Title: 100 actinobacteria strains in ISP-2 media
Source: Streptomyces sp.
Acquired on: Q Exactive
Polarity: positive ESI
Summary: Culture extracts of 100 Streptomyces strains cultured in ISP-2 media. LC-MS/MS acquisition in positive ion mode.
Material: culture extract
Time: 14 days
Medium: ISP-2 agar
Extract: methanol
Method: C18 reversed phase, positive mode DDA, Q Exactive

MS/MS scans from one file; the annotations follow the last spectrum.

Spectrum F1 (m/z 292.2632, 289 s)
292.263: I = 100 C19H34NO+ precursor
151.099: I = 20 C9H13NO+•
274.253: I = 6 C19H32N+ (loss of H2O)
152.107: I = 3 C9H14NO+ (loss of C10H20)
134.096: I = 2 C9H12N+ (loss of C10H22O)
150.091: I = 2 C9H12NO+ (loss of C10H22)
252.232: I = 2 C16H30NO+ (loss of C3H4)
274.216: I = 1
123.117: I = 1 C9H15+ (loss of C10H19NO)
152.102: I = 1
256.206: I = 1
275.256: I = 1
Spectrum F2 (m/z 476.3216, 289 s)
314.269: I = 100 C18H36NO3+ (loss of C6H10O5)
296.258: I = 29 C18H34NO2+ (loss of C6H12O6)
138.055: I = 19 C7H8NO2+
278.248: I = 11 C18H32NO+ (loss of C6H14O7)
315.272: I = 10
458.310: I = 6 C24H44NO7+ (loss of H2O)
144.065: I = 5 C6H10NO3+
358.172: I = 4
168.066: I = 3
476.320: I = 3 C24H46NO8+ precursor
329.146: I = 3
126.055: I = 2
297.261: I = 2
124.076: I = 2
Spectrum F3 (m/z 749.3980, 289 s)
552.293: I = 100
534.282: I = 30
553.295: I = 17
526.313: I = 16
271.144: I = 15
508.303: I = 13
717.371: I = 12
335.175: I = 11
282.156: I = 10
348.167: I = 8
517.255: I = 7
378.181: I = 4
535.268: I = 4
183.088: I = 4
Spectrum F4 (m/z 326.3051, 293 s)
326.305: I = 100 C20H40NO2+ precursor
308.295: I = 34 C20H38NO+ (loss of H2O)
290.284: I = 4 C20H36N+ (loss of 2 H2O)
309.298: I = 4
308.259: I = 3
290.248: I = 1
138.055: I = 1
Spectrum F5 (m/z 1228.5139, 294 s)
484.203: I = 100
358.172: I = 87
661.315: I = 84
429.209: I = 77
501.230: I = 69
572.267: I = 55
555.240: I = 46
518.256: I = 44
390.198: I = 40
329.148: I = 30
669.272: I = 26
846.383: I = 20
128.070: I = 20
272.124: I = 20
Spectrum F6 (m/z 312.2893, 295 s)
312.289: I = 100 C19H38NO2+ precursor
294.279: I = 27 C19H36NO+ (loss of H2O)
276.268: I = 6 C19H34N+ (loss of 2 H2O)
153.091: I = 6 C9H13O2+ (loss of C10H25N)
295.282: I = 3
294.243: I = 3
123.117: I = 2 C9H15+ (loss of C10H23NO2)
109.101: I = 2 C8H13+
170.154: I = 2 C10H20NO+ (loss of C9H18O)
277.216: I = 2
154.122: I = 2 C9H16NO+ (loss of C10H22O)
170.117: I = 2 C9H16NO2+ (loss of C10H22)
152.107: I = 2 C9H14NO+ (loss of C10H24O)
221.153: I = 1
Spectrum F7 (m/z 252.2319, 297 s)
252.232: I = 100 C16H30NO+ precursor
235.205: I = 40 C16H27O+ (loss of NH3)
234.221: I = 21 C16H28N+ (loss of H2O)
124.112: I = 19 C8H14N+ (loss of C8H16O)
100.076: I = 4 C5H10NO+ (loss of C11H20)
236.209: I = 3
137.096: I = 2 C9H13O+ (loss of C7H17N)
110.096: I = 2 C7H12N+ (loss of C9H18O)
121.101: I = 1
191.179: I = 1
109.101: I = 1
133.101: I = 1
Spectrum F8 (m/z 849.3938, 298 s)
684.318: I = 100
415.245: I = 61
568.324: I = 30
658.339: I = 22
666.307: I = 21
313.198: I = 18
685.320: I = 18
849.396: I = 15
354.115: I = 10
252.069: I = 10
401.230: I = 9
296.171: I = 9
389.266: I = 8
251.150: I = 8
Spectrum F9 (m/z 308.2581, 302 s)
290.248: I = 100 C19H32NO+ (loss of H2O)
308.258: I = 77 C19H34NO2+ precursor
152.107: I = 21 C9H14NO+ (loss of C10H20O)
291.251: I = 12
136.112: I = 9 C9H14N+ (loss of C10H20O2)
150.091: I = 7 C9H12NO+ (loss of C10H22O)
134.096: I = 4
272.237: I = 2
Spectrum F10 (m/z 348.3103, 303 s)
348.311: I = 100 C19H42NO4+ precursor
312.290: I = 84 C19H38NO2+ (loss of 2 H2O)
330.300: I = 84 C19H40NO3+ (loss of H2O)
294.279: I = 31 C19H36NO+ (loss of 3 H2O)
247.242: I = 30 C18H31+ (loss of CH11NO4)
109.101: I = 23 C8H13+
265.253: I = 23 C18H33O+ (loss of CH9NO3)
100.076: I = 21 C5H10NO+
135.117: I = 20 C10H15+
123.117: I = 19 C9H15+
126.091: I = 19 C7H12NO+
121.101: I = 18 C9H13+
118.086: I = 16 C5H12NO2+
276.268: I = 12 C19H34N+ (loss of H8O4)
Spectrum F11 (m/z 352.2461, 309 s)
223.167: I = 100 C12H24NaO2+ (loss of C6H11NO2)
352.246: I = 43 C18H35NNaO4+ precursor
152.068: I = 20 C6H11NNaO2+
224.170: I = 6
334.237: I = 6 C18H33NNaO3+ (loss of H2O)
264.193: I = 5 C14H27NNaO2+ (loss of C4H8O2)
164.071: I = 4
334.274: I = 3
316.226: I = 3
335.219: I = 2
Spectrum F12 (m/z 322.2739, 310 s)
322.274: I = 100 C20H36NO2+ precursor
304.263: I = 39 C20H34NO+ (loss of H2O)
124.112: I = 9 C8H14N+ (loss of C12H22O2)
304.227: I = 7
305.211: I = 6
305.247: I = 5 C20H33O2+ (loss of NH3)
109.101: I = 5 C8H13+
199.169: I = 5 C12H23O2+ (loss of C8H13N)
121.101: I = 4 C9H13+
163.148: I = 4 C12H19+ (loss of C8H17NO2)
135.117: I = 4 C10H15+ (loss of C10H21NO2)
305.267: I = 4
286.217: I = 3
123.044: I = 3 C7H7O2+ (loss of C13H29N)

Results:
F1 (292.2632): The ion is C19H34NO+. (p = 0.99)
F2 (476.3216): The ion is C24H46NO8+. (p = 0.96)
F3 (749.3980): No confident match or formula.
F4 (326.3051): Ion C20H40NO2+, likely [M+H]+ of C20H39NO2; structure open. (p = 0.92)
F5 (1228.5139): No confident match or formula.
F6 (312.2893): Ion C19H38NO2+; neutral C19H37NO2, RDBE 2; structure open.
F7 (252.2319): The ion is C16H30NO+. (p = 1.00)
F8 (849.3938): Not annotated.
F9 (308.2581): The ion is C19H34NO2+.
F10 (348.3103): Ion C19H42NO4+, likely [M+H]+ of C19H41NO4; structure open.
F11 (352.2461): The ion is C18H35NNaO4+. This ion alone may not settle the call. (p = 0.93)
F12 (322.2739): The ion is C20H36NO2+.
